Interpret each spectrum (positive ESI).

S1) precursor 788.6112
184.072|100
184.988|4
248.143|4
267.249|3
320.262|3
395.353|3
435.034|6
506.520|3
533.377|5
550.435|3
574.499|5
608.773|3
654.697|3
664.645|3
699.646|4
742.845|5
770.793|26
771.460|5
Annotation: Lipid: PC 36:1 (C44H86NO8P, [M+H]+). RT = 67.8 min.
Peak assignments: m/z 184.072 C5H15NO4P+ | m/z 248.143 C18H18N+

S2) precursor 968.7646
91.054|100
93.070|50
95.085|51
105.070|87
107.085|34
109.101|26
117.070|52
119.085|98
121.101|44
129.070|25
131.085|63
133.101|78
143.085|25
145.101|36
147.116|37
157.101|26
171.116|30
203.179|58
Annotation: Ion C63H102NO6+, likely [M+NH4]+ of C63H98O6; structure open. Class: Glycerolipids. RT = 68.7 min.
Peak assignments: m/z 91.054 C7H7+ | m/z 93.070 C7H9+ | m/z 95.085 C7H11+ | m/z 105.070 C8H9+ | m/z 107.085 C8H11+ | m/z 109.101 C8H13+ | m/z 117.070 C9H9+ | m/z 119.085 C9H11+ | m/z 121.101 C9H13+ | m/z 129.070 C10H9+ | m/z 131.085 C10H11+ | m/z 133.101 C10H13+ | m/z 143.085 C11H11+ | m/z 145.101 C11H13+ | m/z 147.116 C11H15+ | m/z 157.101 C12H13+ | m/z 171.116 C13H15+ | m/z 203.179 C15H23+

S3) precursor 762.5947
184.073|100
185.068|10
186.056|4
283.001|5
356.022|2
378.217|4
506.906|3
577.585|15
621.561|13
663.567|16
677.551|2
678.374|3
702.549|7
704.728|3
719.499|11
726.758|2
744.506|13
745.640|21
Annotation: [M+H]+ of PC 34:0, C42H84NO8P (rule-based lipid annotation). Only the total of carbons and double bonds is known. RT = 89.3 min.
Peak assignments: m/z 184.073 C5H15NO4P+ | m/z 663.567 C38H80O6P+

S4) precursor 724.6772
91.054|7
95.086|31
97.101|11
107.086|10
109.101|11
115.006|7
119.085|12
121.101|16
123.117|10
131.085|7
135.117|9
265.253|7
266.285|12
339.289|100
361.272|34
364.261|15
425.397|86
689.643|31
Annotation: Lipid: DG 18:1_24:0 (C45H86O5, [M+NH4]+). RT = 68.2 min.
Peak assignments: m/z 91.054 C7H7+ | m/z 95.086 C7H11+ | m/z 97.101 C7H13+ | m/z 107.086 C8H11+ | m/z 109.101 C8H13+ | m/z 119.085 C9H11+ | m/z 121.101 C9H13+ | m/z 123.117 C9H15+ | m/z 131.085 C10H11+ | m/z 135.117 C10H15+ | m/z 265.253 C18H33O+ | m/z 266.285 C18H36N+ | m/z 339.289 C21H39O3+ | m/z 361.272 C23H37O3+ | m/z 425.397 C27H53O3+ | m/z 689.643 C45H85O4+

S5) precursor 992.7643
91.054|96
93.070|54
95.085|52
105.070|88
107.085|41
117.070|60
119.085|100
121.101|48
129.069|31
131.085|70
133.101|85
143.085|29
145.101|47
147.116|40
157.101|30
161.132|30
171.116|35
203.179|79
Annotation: [M+NH4]+ of TG 62:14, C65H98O6 (rule-based lipid annotation). RT = 68.4 min.
Peak assignments: m/z 91.054 C7H7+ | m/z 93.070 C7H9+ | m/z 95.085 C7H11+ | m/z 105.070 C8H9+ | m/z 107.085 C8H11+ | m/z 117.070 C9H9+ | m/z 119.085 C9H11+ | m/z 121.101 C9H13+ | m/z 129.069 C10H9+ | m/z 131.085 C10H11+ | m/z 133.101 C10H13+ | m/z 143.085 C11H11+ | m/z 145.101 C11H13+ | m/z 147.116 C11H15+ | m/z 157.101 C12H13+ | m/z 161.132 C12H17+ | m/z 171.116 C13H15+ | m/z 203.179 C15H23+

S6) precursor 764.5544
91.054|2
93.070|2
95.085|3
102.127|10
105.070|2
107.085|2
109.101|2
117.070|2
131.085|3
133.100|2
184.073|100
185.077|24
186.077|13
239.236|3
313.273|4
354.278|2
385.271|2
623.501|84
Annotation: ether phosphatidylcholine; PC O-36:6; C44H78NO7P; [M+H]+. RT = 75.6 min.
Peak assignments: m/z 102.127 C6H16N+ | m/z 184.073 C5H15NO4P+ | m/z 313.273 C19H37O3+

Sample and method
Source: Mus musculus
Instrument: LTQ Orbitrap Velos
Strain: C57BL/6J
Material: brain cortex
Treatment: mock (PBS)
Method: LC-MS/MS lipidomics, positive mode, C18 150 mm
Extract: MPLEx chloroform/methanol, lipid phase
Time: 2 days
Title: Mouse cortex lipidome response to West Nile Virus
